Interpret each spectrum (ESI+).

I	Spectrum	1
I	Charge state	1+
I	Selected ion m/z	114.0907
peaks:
(114.0904, 1000) [C6H12NO+ (precursor)];
(68.0488, 358) [C4H6N+];
(69.0692, 128) [C5H9+];
(79.0534, 125) [C6H7+];
(70.0644, 117) [C4H8N+];
(55.0174, 106) [C3H3O+];
(86.0591, 93) [C4H8NO+];
(72.9363, 83);
(86.0705, 82);
(84.0799, 78) [C5H10N+];
(55.0537, 77) [C4H7+];
(96.0798, 75) [C6H10N+];
(82.0278, 66);
(71.0484, 59) [C4H7O+];
(51.9396, 48);
(72.0438, 47) [C3H6NO+];
(90.9469, 43);
(96.0437, 42)
ID: The ion is C6H12NO+. Elutes at 11.8 min.

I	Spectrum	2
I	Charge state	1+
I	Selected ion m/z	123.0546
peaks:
(123.0543, 1000) [C6H7N2O+ (precursor)];
(80.0487, 853) [C5H6N+];
(96.0436, 253) [C5H6NO+];
(58.9322, 155);
(67.0536, 153) [C5H7+];
(60.9375, 136);
(59.9297, 106);
(81.0691, 99);
(106.9427, 87);
(53.0382, 84) [C4H5+];
(95.0483, 73);
(79.0535, 72);
(55.0538, 66) [C4H7+];
(95.0847, 65);
(78.9479, 59);
(108.9583, 51);
(78.0331, 49) [C5H4N+];
(77.9401, 49)
ID: [M+H]+ of C6H6N2O: Nicotinamide, NC(=O)c1cccnc1. Likely class: Pyridines and derivatives. Elutes at 11.9 min.
Candidates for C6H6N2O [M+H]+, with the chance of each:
  Nicotinamide, NC(=O)c1cccnc1 0.95
  other 0.05

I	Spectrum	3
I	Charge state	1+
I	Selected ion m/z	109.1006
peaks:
(67.0537, 1000) [C5H7+];
(81.0691, 782) [C6H9+];
(79.0535, 751) [C6H7+];
(94.0405, 522);
(53.0382, 445) [C4H5+];
(109.1002, 346) [C8H13+ (precursor)];
(95.0483, 298);
(55.0538, 292) [C4H7+];
(65.0380, 255) [C5H5+];
(95.0150, 156);
(91.0534, 130);
(81.0329, 117);
(69.0692, 106) [C5H9+];
(105.0438, 104);
(66.0458, 102);
(77.0380, 90);
(58.9322, 84);
(55.0174, 74)
ID: The ion is C8H13+. Elutes at 11.8 min.

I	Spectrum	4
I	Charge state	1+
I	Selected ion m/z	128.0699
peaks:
(70.0645, 1000) [C4H8N+];
(100.0748, 743) [C5H10NO+];
(128.0699, 189) [C6H10NO2+ (precursor)];
(82.0644, 178) [C5H8N+];
(56.9417, 68);
(55.0537, 65) [C4H7+];
(83.0722, 49);
(72.9365, 29);
(68.0488, 26);
(113.9628, 26);
(55.0412, 23)
ID: The ion is C6H10NO2+. Elutes at 11.8 min.
Candidates, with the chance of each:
  5,6,7,7a-tetrahydro-3H-pyrrolo[1,2-c][1,3]oxazol-1-one, O=C1OCN2CCCC12 as [M+H]+ 0.12
  1-(hydroxymethyl)pyrrolidine-2-carboxylic acid, O=C(O)C1CCCN1CO as [M+H-H2O]+ 0.08
  other 0.80

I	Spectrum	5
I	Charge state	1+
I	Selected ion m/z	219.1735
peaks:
(219.1733, 1000) [C15H23O+ (precursor)];
(203.1420, 440) [C14H19O+];
(95.0483, 167) [C6H7O+];
(121.1002, 134) [C9H13+];
(205.0107, 91);
(133.1004, 82) [C10H13+];
(93.0691, 80) [C7H9+];
(81.0691, 80) [C6H9+];
(174.9999, 80);
(161.1315, 74) [C12H17+];
(56.9642, 66);
(107.0845, 65) [C8H11+];
(69.0694, 62) [C5H9+];
(135.1161, 61) [C10H15+];
(84.9589, 56);
(119.0846, 55) [C9H11+];
(140.9991, 54);
(55.0538, 50) [C4H7+]
ID: The ion is C15H23O+. Elutes at 11.8 min.
Candidates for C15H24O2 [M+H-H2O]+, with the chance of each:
  3,5-Di-tert-butyl-4-hydroxybenzyl alcohol, CC(C)(C)c1cc(CO)cc(C(C)(C)C)c1O 0.28
  other 0.72

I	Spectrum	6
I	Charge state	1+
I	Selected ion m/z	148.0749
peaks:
(148.0747, 1000) [C9H10NO+ (precursor)];
(133.0512, 418) [C8H7NO+•];
(120.0798, 387) [C8H10N+];
(130.0640, 369) [C9H8N+];
(105.0326, 250) [C7H5O+];
(84.9589, 246);
(103.0534, 217) [C8H7+];
(92.0488, 141) [C6H6N+];
(95.0483, 141) [C6H7O+];
(56.9641, 134);
(130.0282, 120);
(120.0437, 111) [C7H6NO+];
(65.0383, 102) [C5H5+];
(77.0377, 73) [C6H5+];
(118.0642, 72) [C8H8N+];
(92.0568, 63);
(91.0534, 59) [C7H7+];
(84.0434, 55) [C4H6NO+]
ID: Likely formula C9H9NO ([M+H]+, ion C9H10NO+). Likely class: Indoles and derivatives. Elutes at 11.8 min.
Candidates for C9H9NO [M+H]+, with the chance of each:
  3-methyl-2-oxindole, CC1C(O)=Nc2ccccc21 0.26
  other 0.74

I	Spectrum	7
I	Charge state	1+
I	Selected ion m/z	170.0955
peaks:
(170.0955, 1000) [C12H12N+ (precursor)];
(93.0565, 752) [C6H7N+•];
(92.0486, 428) [C6H6N+ (*Nc1ccccc1)];
(65.0380, 56) [C5H5+];
(153.0691, 46) [C12H9+];
(115.0535, 36);
(105.9420, 33);
(152.0607, 32);
(124.0745, 26);
(155.0718, 21);
(96.0793, 19);
(101.9492, 18)
ID: C12H11N, seen as [M+H]+. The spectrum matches Diphenylamine, c1ccc(Nc2ccccc2)cc1 (MSI level 2). Belongs to Benzenoids / Benzene and substituted derivatives. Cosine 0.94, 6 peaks. Elutes at 11.8 min.

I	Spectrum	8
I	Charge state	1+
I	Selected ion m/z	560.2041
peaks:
(253.0777, 1000) [C15H13N2S+];
(384.1716, 746) [C21H26N3O2S+];
(279.0932, 159) [C17H15N2S+];
(221.1061, 78) [C15H13N2+];
(560.2019, 76) [C27H34N3O8S+ (precursor)];
(158.1164, 66) [C8H16NO2+]
ID: Likely formula C27H33N3O8S ([M+H]+, ion C27H34N3O8S+). Likely class: Benzothiazepines. Elutes at 11.8 min.
Candidates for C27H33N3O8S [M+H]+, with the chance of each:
  O=C(O)C1OC(OCCOCCN2CCN(C3=Nc4ccccc4Sc4ccccc43)CC2)C(O)C(O)C1O (in silico) 0.22
  O=COC1OC(OCCOCCN2CCN(C3=Nc4ccccc4Sc4ccccc43)CC2)C(O)C(O)C1O 0.03
  other 0.75

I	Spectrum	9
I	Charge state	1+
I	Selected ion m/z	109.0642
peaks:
(67.0536, 1000) [C5H7+];
(79.0534, 810) [C6H7+];
(109.0638, 801) [C7H9O+ (precursor)];
(81.0691, 772) [C6H9+];
(53.0381, 497) [C4H5+];
(94.0404, 490) [C6H6O+•];
(55.0538, 331) [C4H7+];
(95.0482, 323) [C6H7O+];
(65.0379, 266) [C5H5+];
(66.0458, 154);
(95.0150, 148);
(91.0532, 145) [C7H7+];
(81.0328, 115) [C5H5O+];
(105.0437, 110);
(69.0328, 107) [C4H5O+];
(77.0379, 85) [C6H5+];
(69.0694, 83);
(58.9321, 73)
ID: Likely formula C7H8O ([M+H]+, ion C7H9O+). Elutes at 11.9 min.

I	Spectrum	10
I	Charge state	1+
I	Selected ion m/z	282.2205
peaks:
(282.2202, 1000) [C20H28N+ (precursor)];
(134.0953, 352) [C9H12N+];
(84.9588, 159);
(211.1343, 76) [C15H17N+•];
(268.9771, 59);
(267.9972, 46);
(270.9928, 28);
(210.1266, 27) [C15H16N+];
(267.9257, 23);
(57.0695, 18) [C4H9+];
(102.9694, 17);
(98.9740, 17);
(79.9352, 14);
(91.0563, 14)
ID: The ion is C20H28N+. Likely class: Benzene and substituted derivatives. Elutes at 11.7 min.
Candidates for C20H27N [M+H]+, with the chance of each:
  N-phenyl-4-(2,4,4-trimethylpentan-2-yl)aniline, CC(C)(C)CC(C)(C)c1ccc(Nc2ccccc2)cc1 0.15
  DBDPA, CC(C)(C)c1ccc(Nc2ccc(C(C)(C)C)cc2)cc1 0.04
  other 0.81

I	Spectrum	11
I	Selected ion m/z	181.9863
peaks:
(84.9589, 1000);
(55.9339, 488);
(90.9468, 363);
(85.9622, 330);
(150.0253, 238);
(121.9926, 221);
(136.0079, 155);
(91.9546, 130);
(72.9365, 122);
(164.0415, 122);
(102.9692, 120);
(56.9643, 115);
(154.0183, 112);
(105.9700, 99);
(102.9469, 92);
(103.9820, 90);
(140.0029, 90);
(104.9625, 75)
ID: No confident match or formula. Elutes at 11.8 min.

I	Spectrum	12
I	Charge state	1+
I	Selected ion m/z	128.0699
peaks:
(84.0800, 1000) [C5H10N+];
(84.0436, 371) [C4H6NO+];
(55.0538, 313) [C4H7+];
(56.0490, 244) [C3H6N+];
(116.9710, 171);
(103.0533, 139);
(58.9421, 126);
(57.9343, 120);
(72.0801, 92) [C4H10N+];
(56.9643, 71);
(117.9789, 71);
(102.0904, 64);
(67.0537, 56) [C5H7+];
(70.0642, 53) [C4H8N+];
(82.0645, 53) [C5H8N+];
(95.0483, 53);
(57.0695, 40);
(115.0534, 37)
ID: The ion is C6H10NO2+. Elutes at 11.8 min.

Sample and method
Organism or sample type: Homo sapiens
MS platform: Orbitrap Fusion Lumos
Sample metadata: material: plasma (NIST SRM 1950); extract: cold ethanol protein precipitation; method: C18 HSS T3, positive mode
Dataset: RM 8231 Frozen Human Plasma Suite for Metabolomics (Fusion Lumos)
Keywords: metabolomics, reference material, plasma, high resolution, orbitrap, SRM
